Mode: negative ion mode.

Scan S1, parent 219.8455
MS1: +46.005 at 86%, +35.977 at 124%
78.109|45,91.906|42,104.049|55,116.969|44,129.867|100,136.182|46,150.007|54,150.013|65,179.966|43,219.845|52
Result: No annotation. Observed at 159 s. Collision energy 35.

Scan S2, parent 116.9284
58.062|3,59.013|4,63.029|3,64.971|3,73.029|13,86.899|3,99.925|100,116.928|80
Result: No confident match or formula. Observed at 267 s. Collision energy 35.

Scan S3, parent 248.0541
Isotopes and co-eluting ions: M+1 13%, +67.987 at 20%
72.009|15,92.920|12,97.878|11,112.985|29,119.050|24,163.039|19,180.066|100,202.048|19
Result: Composition C10H11NNaO5-; not identified further. Likely class: Carboxylic acids and derivatives. Another ion of the same compound would help confirm this. Observed at 149 s. Collision energy 35.
Peaks:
- 72.009: C2H2NO2-
- 112.985: C2H2NaO4-
- 119.050: C8H7O-
- 163.039: C9H7O3- (CH4NNaO2 lost)
- 180.066: C9H10NO3- (CHNaO2 lost)
- 202.048: C9H9NNaO3- (CH2O2 lost)

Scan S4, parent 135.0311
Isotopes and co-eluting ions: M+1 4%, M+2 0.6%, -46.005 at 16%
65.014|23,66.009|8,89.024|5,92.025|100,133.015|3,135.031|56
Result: Composition C5H3N4O-; not identified further. Likely class: Imidazopyrimidines. Observed at 110 s. Collision energy 35.
Peaks:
- 65.014: C3HN2- (C2H2N2O lost)
- 92.025: C4H2N3- (HNCO lost)
- 135.031: precursor

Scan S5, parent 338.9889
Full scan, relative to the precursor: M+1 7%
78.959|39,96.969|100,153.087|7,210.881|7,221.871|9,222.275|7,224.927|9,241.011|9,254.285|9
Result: Ion C6H13O12P2-, likely [M-H]- of C6H14O12P2; structure open. Likely class: Organooxygen compounds. Observed at 109 s. Collision energy 35.
Ranked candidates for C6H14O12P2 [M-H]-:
- Fosfructose, O=P(O)(O)OCC1OC(O)(COP(=O)(O)O)C(O)C1O 30%
- 1,6-di-O-phosphono-fructose, O=C(COP(=O)(O)O)C(O)C(O)C(O)COP(=O)(O)O 14%
- Fructose 2,6-bisphosphate, O=P(O)(O)OCC1OC(CO)(OP(=O)(O)O)C(O)C1O 13%
- not listed 43%
Peaks:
- 78.959: O3P-
- 96.969: H2O4P-
- 241.011: C6H10O8P- (H3PO4 lost)

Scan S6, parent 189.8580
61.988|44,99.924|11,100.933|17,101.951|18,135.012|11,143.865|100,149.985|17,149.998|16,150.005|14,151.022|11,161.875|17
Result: Not annotated. Observed at 256 s. Collision energy 35.

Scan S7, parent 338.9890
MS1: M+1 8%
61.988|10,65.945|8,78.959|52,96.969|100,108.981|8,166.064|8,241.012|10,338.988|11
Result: Ion C6H13O12P2-, likely [M-H]- of C6H14O12P2; structure open. Likely class: Organooxygen compounds. Observed at 117 s. Collision energy 35.
Ranked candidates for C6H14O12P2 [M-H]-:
- Fosfructose, O=P(O)(O)OCC1OC(O)(COP(=O)(O)O)C(O)C1O 30%
- 1,6-di-O-phosphono-fructose, O=C(COP(=O)(O)O)C(O)C(O)C(O)COP(=O)(O)O 14%
- Fructose 2,6-bisphosphate, O=P(O)(O)OCC1OC(CO)(OP(=O)(O)O)C(O)C1O 13%
- not listed 43%
Peaks:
- 78.959: O3P-
- 96.969: H2O4P-
- 241.012: C6H10O8P- (H3PO4 lost)
- 338.988: precursor

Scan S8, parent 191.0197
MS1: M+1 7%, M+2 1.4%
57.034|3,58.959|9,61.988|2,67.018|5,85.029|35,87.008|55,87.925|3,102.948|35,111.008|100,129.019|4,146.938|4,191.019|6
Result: Neutral formula C6H8O7 ([M-H]-); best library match Citric acid, SMILES O=C(O)CC(O)(CC(=O)O)C(=O)O. Compound class: Organic acids and derivatives / Carboxylic acids and derivatives. Observed at 97 s. Collision energy 35.
Peaks:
- 57.034: C3H5O-
- 67.018: C4H3O-
- 85.029: C4H5O2-
- 87.008: C3H3O3-
- 111.008: C5H3O3- (CH4O4 lost)
- 129.019: C5H5O4- (CH2O3 lost)
- 191.019: precursor

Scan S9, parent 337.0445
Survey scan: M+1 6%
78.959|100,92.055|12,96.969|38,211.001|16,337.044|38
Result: Ion C10H14N2O9P-, likely [M-H]- of C10H15N2O9P; structure open. Observed at 190 s. Collision energy 35.
Ranked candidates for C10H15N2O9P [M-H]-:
- Cc1cn(C2OC(COP(=O)(O)O)C(O)C2O)c(=O)nc1O 38%
- Cc1cc(=O)[nH]c(=O)n1C1OC(COP(=O)(O)O)C(O)C1O 7%
- NC1=CC(C2OC(COP(=O)(O)O)C(O)C2O)C(=O)NC1=O 6%
- Cn1cc(C2OC(COP(=O)(O)O)C(O)C2O)c(=O)[nH]c1=O 6%
- N(3)-methyluridine 5'-monophosphate, Cn1c(=O)ccn(C2OC(COP(=O)(O)O)C(O)C2O)c1=O 4%
- not listed 39%
Peaks:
- 78.959: O3P-
- 96.969: H2O4P-
- 211.001: C5H8O7P-
- 337.044: precursor

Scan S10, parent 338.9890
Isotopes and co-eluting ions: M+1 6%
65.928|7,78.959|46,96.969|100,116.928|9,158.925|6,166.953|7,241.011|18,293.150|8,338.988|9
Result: Ion C6H13O12P2-, likely [M-H]- of C6H14O12P2; structure open. Likely class: Organooxygen compounds. Observed at 98 s. Collision energy 35.
Ranked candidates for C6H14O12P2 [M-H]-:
- Fosfructose, O=P(O)(O)OCC1OC(O)(COP(=O)(O)O)C(O)C1O 30%
- 1,6-di-O-phosphono-fructose, O=C(COP(=O)(O)O)C(O)C(O)C(O)COP(=O)(O)O 14%
- Fructose 2,6-bisphosphate, O=P(O)(O)OCC1OC(CO)(OP(=O)(O)O)C(O)C1O 13%
- not listed 43%
Peaks:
- 78.959: O3P-
- 96.969: H2O4P-
- 241.011: C6H10O8P- (H3PO4 lost)
- 338.988: precursor

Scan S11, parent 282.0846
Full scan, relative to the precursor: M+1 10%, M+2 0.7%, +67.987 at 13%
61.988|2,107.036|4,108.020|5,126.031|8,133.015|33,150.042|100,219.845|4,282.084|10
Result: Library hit: Guanosine; C10H13N5O5; [M-H]-; Nc1nc(=O)c2ncn(C3OC(CO)C(O)C3O)c2[nH]1. Class: Nucleosides, nucleotides, and analogues > Purine nucleosides. Observed at 242 s. Collision energy 35.
Peaks:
- 107.036: C4H3N4-
- 108.020: C4H2N3O-
- 126.031: C4H4N3O2-
- 150.042: C5H4N5O- from *n1cnc2c(=O)nc(N)[nH]c21
- 282.084: precursor

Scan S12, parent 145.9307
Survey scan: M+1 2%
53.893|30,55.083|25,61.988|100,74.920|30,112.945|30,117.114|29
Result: Unknown. Observed at 179 s. Collision energy 35.

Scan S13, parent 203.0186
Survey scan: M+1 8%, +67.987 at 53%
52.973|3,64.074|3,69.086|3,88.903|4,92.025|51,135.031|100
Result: Ion C6H4N4NaO3-, likely [M-H+HCOONa]- of C5H4N4O; structure open. Likely class: Imidazopyrimidines. Another ion of the same compound would help confirm this. Observed at 108 s. Collision energy 35.
Peaks:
- 92.025: C4H2N3-
- 135.031: C5H3N4O- (CHNaO2 lost)

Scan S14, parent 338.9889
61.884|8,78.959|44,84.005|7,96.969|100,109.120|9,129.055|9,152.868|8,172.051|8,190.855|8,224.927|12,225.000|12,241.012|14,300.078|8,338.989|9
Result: Ion C6H13O12P2-, likely [M-H]- of C6H14O12P2; structure open. Likely class: Organooxygen compounds. Observed at 104 s. Collision energy 35.
Ranked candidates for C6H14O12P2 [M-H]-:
- Fosfructose, O=P(O)(O)OCC1OC(O)(COP(=O)(O)O)C(O)C1O 30%
- 1,6-di-O-phosphono-fructose, O=C(COP(=O)(O)O)C(O)C(O)C(O)COP(=O)(O)O 14%
- Fructose 2,6-bisphosphate, O=P(O)(O)OCC1OC(CO)(OP(=O)(O)O)C(O)C1O 13%
- not listed 43%
Peaks:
- 78.959: O3P-
- 96.969: H2O4P-
- 129.055: C6H9O3-
- 241.012: C6H10O8P- (H3PO4 lost)
- 338.989: precursor

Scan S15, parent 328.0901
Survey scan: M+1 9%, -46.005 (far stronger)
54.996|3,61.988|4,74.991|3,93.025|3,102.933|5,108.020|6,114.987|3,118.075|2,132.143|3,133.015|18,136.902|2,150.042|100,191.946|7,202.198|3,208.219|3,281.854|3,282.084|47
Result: Composition C11H14N5O7-; not identified further. Likely class: Purine nucleosides. Observed at 242 s. Collision energy 35.
Peaks:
- 108.020: C4H2N3O-
- 150.042: C5H4N5O-
- 282.084: C10H12N5O5- (CH2O2 lost)

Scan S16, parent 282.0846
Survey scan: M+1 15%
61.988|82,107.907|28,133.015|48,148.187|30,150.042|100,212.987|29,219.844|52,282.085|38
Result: Composition C10H12N5O5-; not identified further. Observed at 220 s. Collision energy 35.
Peaks:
- 150.042: C5H4N5O-
- 282.085: precursor

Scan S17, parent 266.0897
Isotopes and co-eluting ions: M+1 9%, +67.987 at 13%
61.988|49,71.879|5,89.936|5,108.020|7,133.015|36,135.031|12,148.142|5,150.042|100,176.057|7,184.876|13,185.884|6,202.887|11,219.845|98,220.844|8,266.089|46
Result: Composition C10H12N5O4-; not identified further. Likely class: Purine nucleosides. Observed at 248 s. Collision energy 35.
Peaks:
- 108.020: C4H2N3O-
- 135.031: C5H3N4O-
- 150.042: C5H4N5O-
- 176.057: C7H6N5O- (C3H6O3 lost)
- 266.089: precursor

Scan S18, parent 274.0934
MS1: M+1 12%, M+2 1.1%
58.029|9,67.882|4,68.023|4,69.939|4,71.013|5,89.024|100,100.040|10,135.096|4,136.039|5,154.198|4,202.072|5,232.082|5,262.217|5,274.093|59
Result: Composition C11H16NO7-; not identified further. Observed at 269 s. Collision energy 35.
Peaks:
- 58.029: C2H4NO-
- 71.013: C3H3O2-
- 89.024: C3H5O3-
- 100.040: C4H6NO2-
- 136.039: C7H6NO2-
- 202.072: C8H12NO5- (C3H4O2 lost)
- 232.082: C9H14NO6- (C2H2O lost)
- 274.093: precursor

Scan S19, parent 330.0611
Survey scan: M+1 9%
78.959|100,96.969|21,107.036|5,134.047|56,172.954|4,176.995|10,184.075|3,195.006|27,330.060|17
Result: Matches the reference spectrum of Deoxyadenosine monophosphate. Formula C10H14N5O6P, ion [M-H]-, structure Nc1ncnc2c1ncn2C1CC(O)C(COP(=O)(O)O)O1. Belongs to Nucleosides, nucleotides, and analogues / Purine nucleotides. Observed at 126 s. Collision energy 35.
Peaks:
- 78.959: O3P- metaphosphate
- 96.969: H2O4P- dihydrogen phosphate
- 107.036: C4H3N4-
- 134.047: C5H4N5- deprotonated adenine
- 176.995: C5H6O5P-
- 195.006: C5H8O6P- from *C1CC(O)C(COP(=O)(O)O)O1
- 330.060: precursor

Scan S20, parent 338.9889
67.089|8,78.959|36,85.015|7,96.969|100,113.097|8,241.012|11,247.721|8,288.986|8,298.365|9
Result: Ion C6H13O12P2-, likely [M-H]- of C6H14O12P2; structure open. Likely class: Organooxygen compounds. Observed at 123 s. Collision energy 35.
Ranked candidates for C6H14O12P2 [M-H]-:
- Fosfructose, O=P(O)(O)OCC1OC(O)(COP(=O)(O)O)C(O)C1O 30%
- 1,6-di-O-phosphono-fructose, O=C(COP(=O)(O)O)C(O)C(O)C(O)COP(=O)(O)O 14%
- Fructose 2,6-bisphosphate, O=P(O)(O)OCC1OC(CO)(OP(=O)(O)O)C(O)C1O 13%
- not listed 43%
Peaks:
- 78.959: O3P-
- 96.969: H2O4P-
- 241.012: C6H10O8P- (H3PO4 lost)

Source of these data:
Source: Vibrio cholerae
Mass spectrometer: Thermo Fusion Orbitrap
This injection: material: bacterial cells; strain: N16961 background; method: rp neg; factor: mutanat; sample source: Bacterial origin
Study: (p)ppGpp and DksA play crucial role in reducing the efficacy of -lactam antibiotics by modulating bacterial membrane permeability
